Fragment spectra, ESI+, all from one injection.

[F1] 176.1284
141.0913:100[C8H13O2+] 97.0649:71[C6H9O+] 142.0945:9 81.0700:7[C6H9+] 123.0807:7[C8H11O+] 99.0805:6[C6H11O+] 128.9510:6 98.0682:5 95.0855:5[C7H11+] 159.1016:5[C8H15O3+] 172.9525:4 125.0027:3 106.9920:3 127.0757:2 135.9458:2 154.9418:2 87.0442:2 146.9616:2 55.0184:1 55.9349:1 159.0765:1 131.9746:1
Assignment: C8H18NO3+; most likely C8H14O3 as [M+NH4]+. No structure assigned. RT = 1.1 min.
Structure candidates for C8H14O3 [M+NH4]+, most likely first: 0.05 5-ethyl-5-[(1R)-1-hydroxyethyl]oxolan-2-one, CCC1(C(C)O)CCC(=O)O1 | 0.05 4-ethyl-5-oxohexanoic acid, CCC(CCC(=O)O)C(C)=O | 0.04 6-(1-hydroxyethyl)-5-methyloxan-2-one, CC(O)C1OC(=O)CCC1C | 0.86 not listed

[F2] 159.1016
97.0648:100[C6H9O+] 113.9639:44 141.0913:40[C8H13O2+] 140.1073:14 128.9510:12 81.0700:11[C6H9+] 131.9745:9 55.9349:7 95.0855:7[C7H11+] 72.9374:7 123.0806:7[C8H11O+] 98.0682:6 135.9457:6 132.0811:6 90.9477:6 114.0915:5 72.0810:5 141.9588:4 99.0805:4[C6H11O+] 142.0946:4 55.0183:3 142.0864:3
Assignment: C8H15O3+; most likely C8H14O3 as [M+H]+. No structure assigned. RT = 1.1 min

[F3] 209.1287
209.1287:100[precursor] 96.0444:81[C5H6NO+] 149.0599:62[C9H9O2+] 105.0336:30[C7H5O+] 111.0918:26[C6H11N2+] 192.1022:21[C11H14NO2+] 87.0442:20[C4H7O2+] 149.1075:19[C9H13N2+] 187.9172:15 164.1072:10[C10H14NO+] 166.0864:9[C9H12NO2+] 101.0598:8[C5H9O2+] 164.0705:8[C9H10NO2+] 137.0600:8[C8H9O2+] 120.0811:8[C8H10N+] 72.0810:7[C4H10N+] 71.0858:7[C5H11+] 175.0967:7 192.0659:7 97.0478:7 114.0915:7[C6H12NO+] 70.0655:7[C4H8N+]
Assignment: The ion is C11H17N2O2+. RT = 1.1 min

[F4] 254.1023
154.0500:100[C7H8NO3+] 140.0346:81[C6H6NO3+] 101.0598:27[C5H9O2+] 55.0547:17[C4H7+] 254.1022:16[precursor] 136.0761:13[C8H10NO+] 235.1442:13 155.0533:8 87.0441:7[C4H7O2+] 112.0394:7[C5H6NO2+] 141.0379:6 89.0597:6[C4H9O2+] 100.0757:5[C5H10NO+] 83.0493:5[C5H7O+] 209.1289:5 227.1756:4 103.0391:4[C4H7O3+] 120.0810:4 236.1476:4 163.0754:4 166.0865:4 84.0809:4
Assignment: The ion is C12H16NO5+. RT = 1.1 min

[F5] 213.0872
178.0501:100[C9H8NO3+] 196.0609:56[C9H10NO4+] 150.0551:15[C8H8NO2+] 179.0535:10 151.0392:8[C8H7O3+] 106.0653:8[C7H8N+] 124.0396:8[C6H6NO2+] 194.0930:8 125.0600:7[C7H9O2+] 197.0644:7 168.0293:6[C7H6NO4+] 196.0972:6 167.0705:4 136.0398:4[C7H6NO2+] 149.0599:4 125.0236:4 168.1022:4 152.0344:3 195.0656:3 213.0872:3[precursor] 150.0915:3 151.0753:3
Assignment: C9H13N2O4+; most likely C9H9NO4 as [M+NH4]+. No structure assigned. RT = 1.0 min.
Structure candidates for C9H9NO4 [M+NH4]+, most likely first: 0.06 N-Acetyl Mesalazine, CC(=O)Nc1ccc(O)c(C(=O)O)c1 | 0.04 2-Hydroxy-7-methoxy-2H-1,4-benzoxazin-3(4H)-one, COc1ccc2c(c1)OC(O)C(=O)N2 | 0.90 not listed

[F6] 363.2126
309.1808:100[C16H25N2O4+] 164.1071:27[C10H14NO+] 86.0965:22[C5H12N+] 200.1286:22[C10H18NO3+] 310.1842:19 150.0915:18[C9H12NO+] 166.1228:12[C10H16NO+] 263.1753:12[C15H23N2O2+] 186.1129:11[C9H16NO3+] 72.0810:10[C4H10N+] 345.2020:9[C16H29N2O6+] 327.1912:8[C16H27N2O5+] 182.1179:6[C10H16NO2+] 152.1072:6[C9H14NO+] 96.0444:6[C5H6NO+] 231.1703:6[C11H23N2O3+] 241.1546:5[C12H21N2O3+] 281.1857:5[C15H25N2O3+] 81.0337:5[C5H5O+] 218.1389:5[C10H20NO4+] 196.0974:5[C10H14NO3+] 84.0809:5[C5H10N+]
Assignment: C16H31N2O7+; most likely C16H30N2O7 as [M+H]+. No structure assigned. RT = 1.1 min

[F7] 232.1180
86.0965:100[C5H12N+] 72.0811:87[C4H10N+] 130.0503:69[C5H8NO3+] 186.1128:39[C9H16NO3+] 74.0603:35[C3H8NO+] 232.1179:25[precursor] 84.0445:21[C4H6NO+] 147.0767:20 132.1022:19[C6H14NO2+] 86.0601:18[C4H8NO+] 169.0974:17 133.0762:16 129.0662:16 116.0706:14[C5H10NO2+] 191.9350:14 150.0915:13[C9H12NO+] 87.0998:13 151.0756:12[C9H11O2+] 168.1021:12[C9H14NO2+] 197.0813:11[C10H13O4+] 117.0741:11 214.0503:11
Assignment: C10H18NO5+; most likely C10H17NO5 as [M+H]+. No structure assigned. RT = 1.1 min

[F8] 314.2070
314.2072:100[precursor] 116.0708:43[C5H10NO2+] 110.0714:31[C5H8N3+] 87.0441:27[C4H7O2+] 72.0811:25[C4H10N+] 149.0599:19[C9H9O2+] 268.2017:18[C14H26N3O2+] 171.1492:16[C9H19N2O+] 70.0655:16[C4H8N+] 156.0769:12[C6H10N3O2+] 199.1446:8[C10H19N2O2+] 95.0603:7[C5H7N2+] 215.1393:7[C10H19N2O3+] 86.0966:7[C5H12N+] 84.0808:6[C5H10N+] 206.0451:6 112.0870:5[C5H10N3+] 175.0967:5[C8H15O4+] 173.1288:5[C8H17N2O2+] 299.2581:3 152.1069:3[C9H14NO+] 140.0709:3[C7H10NO2+]
Assignment: C15H28N3O4+; most likely C15H27N3O4 as [M+H]+. No structure assigned. RT = 1.1 min.
Structure candidates for C15H27N3O4 [M+H]+, most likely first: 0.16 Val-Val-Pro, CC(C)C(N)C(=O)NC(C(=O)N1CCCC1C(=O)O)C(C)C | 0.84 not listed

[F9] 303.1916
116.0708:100[C5H10NO2+] 70.0654:66[C4H8N+] 114.0552:16[C5H8NO2+] 172.0605:15[C7H10NO4+] 303.1923:13[precursor] 115.0869:11[C5H11N2O+] 277.0268:11 84.0808:10[C5H10N+] 100.0758:8[C5H10NO+] 86.0966:8[C5H12N+] 145.0975:7[C6H13N2O2+] 144.0810:7[C10H10N+] 130.0655:7[C9H8N+] 58.0656:6[C3H8N+] 120.0810:6[C8H10N+] 117.0741:6 128.0709:6[C6H10NO2+] 188.0161:5 173.0922:5[C7H13N2O3+] 105.0702:5[C8H9+] 72.0812:4[C4H10N+] 189.0878:4[C7H13N2O4+]
Assignment: Ion formula probably C14H27N2O5+. Likely class: Carboxylic acids and derivatives. RT = 1.1 min.
Structure candidates for C14H26N2O5 [M+H]+, most likely first: 0.20 9-[[(1S)-4-amino-1-carboxybutyl]amino]-9-oxononanoic acid, NCCCC(NC(=O)CCCCCCCC(=O)O)C(=O)O | 0.80 not listed

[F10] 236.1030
236.1029:100[precursor] 218.0924:67[C11H12N3O2+] 132.0811:40[C9H10N+] 142.0501:18[C6H8NO3+] 178.0865:16[C10H12NO2+] 192.0658:13[C10H10NO3+] 114.0551:9[C5H8NO2+] 121.0650:9[C8H9O+] 166.0864:8[C9H12NO2+] 219.0960:8 118.0864:8 120.0810:7[C8H10N+] 150.0664:7[C7H8N3O+] 87.0442:4[C4H7O2+] 84.0445:4[C4H6NO+] 133.0844:4 101.0598:4[C5H9O2+] 137.1077:3[C8H13N2+] 164.0706:3[C9H10NO2+] 190.0977:3[C10H12N3O+] 200.0824:2 190.1229:2
Assignment: The ion is C11H14N3O3+. RT = 1.1 min

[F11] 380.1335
236.0918:100[C12H14NO4+] 254.1021:45[C12H16NO5+] 116.0708:27[C5H10NO2+] 95.0492:25[C6H7O+] 362.1234:22[C18H20NO7+] 111.0442:20[C6H7O2+] 380.1336:18[precursor] 70.0654:18[C4H8N+] 132.1020:18[C6H14NO2+] 86.0965:18[C5H12N+] 237.1233:15 120.0447:15[C7H6NO+] 237.0951:14 205.0502:13[C11H9O4+] 136.0762:12[C8H10NO+] 72.0811:12[C4H10N+] 219.1341:11 84.0809:11[C5H10N+] 120.0810:10[C8H10N+] 102.0552:10[C4H8NO2+] 188.0714:10[C11H10NO2+] 243.1343:9
Assignment: Ion formula probably C18H22NO8+. RT = 1.1 min

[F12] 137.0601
137.0600:100[precursor] 122.0364:13[C7H6O2+•] 81.0700:12[C6H9+] 128.9511:11 91.0542:11[C7H7+] 109.0650:9[C7H9O+] 121.0650:7 93.0699:5[C7H9+] 110.0602:5 55.9349:4 113.9638:4 79.0544:4[C6H7+] 119.0493:4[C8H7O+] 97.0649:3 114.9712:3 95.0492:3[C6H7O+] 95.0855:3 94.0415:2[C6H6O+•] 55.0183:2[C3H3O+] 96.0444:2 94.0653:2 111.0555:2
Assignment: The ion is C8H9O2+. Possibly formed in the source. RT = 1.1 min

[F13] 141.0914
97.0649:100[C6H9O+] 113.9639:38 72.9374:11 55.0184:8[C3H3O+] 98.0682:7 56.9427:6 90.9477:6 131.9746:5 141.0914:4[precursor] 71.0495:3 95.0856:2 81.0700:2 123.0807:1 97.9688:1 85.0649:1 120.0237:1 107.0857:1
Assignment: The ion is C8H13O2+. RT = 1.2 min.
Structure candidates for C8H12O2 [M+H]+, most likely first: 0.23 ethenyl hex-2-enoate, C=COC(=O)C=CCCC | 0.07 6-ethenoxyhex-1-en-3-one, C=COCCCC(=O)C=C | 0.05 CCCC=CC(=O)CC=O (in silico) | 0.04 5-oxooct-6-enal, CC=CC(=O)CCCC=O | 0.04 ethenyl 4-methylpent-2-enoate, C=COC(=O)C=CC(C)C | 0.57 not listed

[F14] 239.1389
221.1284:100[C12H17N2O2+] 89.0597:51 239.1388:39[precursor] 193.9304:27 133.0862:26 163.0754:18[C10H11O2+] 105.0336:17[C7H5O+] 222.1322:16 222.1131:14[C12H16NO3+] 170.9143:14 137.0238:12[C7H5O3+] 211.9409:12 194.0818:12[C10H12NO3+] 73.0286:10[C3H5O2+] 188.9250:10 215.9119:10 121.0762:9[C7H9N2+] 101.0596:8[C5H9O2+] 195.1233:8 110.0601:8[C6H8NO+] 192.1022:7[C11H14NO2+] 104.0707:7[C4H10NO2+]
Assignment: Ion formula probably C12H19N2O3+. RT = 1.2 min

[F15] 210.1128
149.0598:100[C9H9O2+] 194.0929:62 210.1128:59[precursor] 105.0336:51[C7H5O+] 111.0918:42 193.9305:41 96.0444:32[C5H6NO+] 87.0441:22[C4H7O2+] 187.9171:21 192.1023:20[C11H14NO2+] 170.9141:14 166.0864:12[C9H12NO2+] 166.0501:12[C8H8NO3+] 133.1015:11[C10H13+] 168.0656:11[C8H10NO3+] 164.1070:10[C10H14NO+] 137.0600:10[C8H9O2+] 165.0550:10[C9H9O3+] 126.0663:9 193.0500:9 89.0597:9 151.0392:8[C8H7O3+]
Assignment: The ion is C11H16NO3+. RT = 1.0 min

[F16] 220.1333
220.1332:100[precursor] 120.0810:62[C8H10N+] 101.0598:18[C5H9O2+] 175.0867:14 55.0547:12[C4H7+] 137.0461:11 176.0708:11[C10H10NO2+] 87.0441:8[C4H7O2+] 121.0844:7 86.0601:6[C4H8NO+] 192.0656:6 185.0812:5 167.1068:4[C10H15O2+] 158.0600:4[C10H8NO+] 196.9330:4 74.0602:4[C3H8NO+] 121.1015:4[C9H13+] 146.0602:4[C9H8NO+] 83.0493:3[C5H7O+] 139.0757:3[C8H11O2+] 90.0550:3[C3H8NO2+] 85.0649:3[C5H9O+]
Assignment: The ion is C13H18NO2+. RT = 1.1 min

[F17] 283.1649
283.1653:100[precursor] 183.1132:18[C9H15N2O2+] 83.0605:13[C4H7N2+] 89.0598:10 239.1490:9 133.0862:7 57.0704:5[C4H9+] 101.0598:5[C5H9O2+] 142.0501:5[C6H8NO3+] 69.0702:5[C5H9+] 71.0858:5[C5H11+] 83.0856:4[C6H11+] 55.0547:4[C4H7+] 97.1012:4[C7H13+] 81.0700:3[C6H9+] 95.0855:3[C7H11+] 135.1171:3[C10H15+] 85.1013:3[C6H13+] 121.1014:2[C9H13+] 107.0857:2[C8H11+] 109.1013:2[C8H13+] 149.1328:2[C11H17+]
Assignment: Ion formula probably C14H23N2O4+. Another ion of the same compound would help confirm this. RT = 1.1 min

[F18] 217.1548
200.1286:100[C10H18NO3+] 101.0710:90[C4H9N2O+] 156.1020:31[C8H14NO2+] 72.0811:29[C4H10N+] 154.1228:21[C9H16NO+] 86.0965:19[C5H12N+] 181.1336:16[C10H17N2O+] 172.9525:14 174.1127:12[C8H16NO3+] 199.1446:11[C10H19N2O2+] 99.0805:11[C6H11O+] 201.1324:10 87.0441:10[C4H7O2+] 86.0602:9[C4H8NO+] 113.0598:9[C6H9O2+] 71.0858:9[C5H11+] 183.1022:9 74.0603:8[C3H8NO+] 152.1071:8[C9H14NO+] 158.1176:8[C8H16NO2+] 95.0491:8[C6H7O+] 125.0236:8
Assignment: C10H21N2O3+; most likely C10H20N2O3 as [M+H]+. No structure assigned. RT = 1.1 min.
Structure candidates for C10H20N2O3 [M+H]+, most likely first: 0.21 CCCCCC(=O)NC(CCN)C(=O)O (in silico) | 0.79 not listed

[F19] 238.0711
142.0501:100[C6H8NO3+] 114.0552:60[C5H8NO2+] 89.0597:39 221.1284:32 192.0658:32[C10H10NO3+] 84.0445:26[C4H6NO+] 219.0963:18 164.0706:16[C9H10NO2+] 166.0864:13[C9H12NO2+] 133.0863:12 193.9306:11 120.0810:9[C8H10N+] 163.0753:8[C10H11O2+] 105.0336:8[C7H5O+] 238.0712:7[precursor] 143.0535:7 215.9120:6 68.0498:6[C4H6N+] 170.0451:6[C7H8NO4+] 220.0976:5 137.1077:5 81.0336:5[C5H5O+]
Assignment: C11H12NO5+; most likely C11H11NO5 as [M+H]+. No structure assigned. Likely class: Carboxylic acids and derivatives. RT = 1.1 min.
Structure candidates for C11H11NO5 [M+H]+, most likely first: 0.43 O=C(CN1C(=O)CCC1C(=O)O)c1ccco1 | 0.57 not listed

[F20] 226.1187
208.1082:100[C10H14N3O2+] 226.1186:72[precursor] 126.0552:17[C6H8NO2+] 140.0821:12[C6H10N3O+] 209.1114:11 101.0599:10[C5H9O2+] 149.0600:9[C9H9O2+] 210.0763:9 209.0809:8 87.0441:7[C4H7O2+] 116.9720:7 182.0814:6[C9H12NO3+] 110.0602:6[C6H8NO+] 113.9638:6 55.0547:5[C4H7+] 167.0701:5[C9H11O3+] 181.0861:5 180.0656:4[C9H10NO3+] 180.1020:4 163.0753:4 210.1126:4 190.0977:4[C10H12N3O+]
Assignment: C10H16N3O3+; most likely C10H15N3O3 as [M+H]+. No structure assigned. RT = 1.2 min

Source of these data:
Source: Homo sapiens
MS platform: Q Exactive
Study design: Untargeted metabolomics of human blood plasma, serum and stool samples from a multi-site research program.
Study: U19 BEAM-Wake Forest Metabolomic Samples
